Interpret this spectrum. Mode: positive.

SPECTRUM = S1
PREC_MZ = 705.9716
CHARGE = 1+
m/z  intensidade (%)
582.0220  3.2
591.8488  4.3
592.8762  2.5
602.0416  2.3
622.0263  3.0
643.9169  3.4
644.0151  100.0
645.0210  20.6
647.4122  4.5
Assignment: Formula only (level 4): C19H22FNO20S2, [M+K]+. Elutes at 91 s.

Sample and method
Species: Homo sapiens
Instrument: maXis
Preparation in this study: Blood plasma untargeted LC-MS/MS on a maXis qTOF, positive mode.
This injection: time: 005 min after dosing; treatment: probe drugs (omeprazole, dextromethorphan, caffeine, midazolam); material: blood plasma; clinical group: before antibiotics
Title: INN - Drug Metabolism Blood
MassIVE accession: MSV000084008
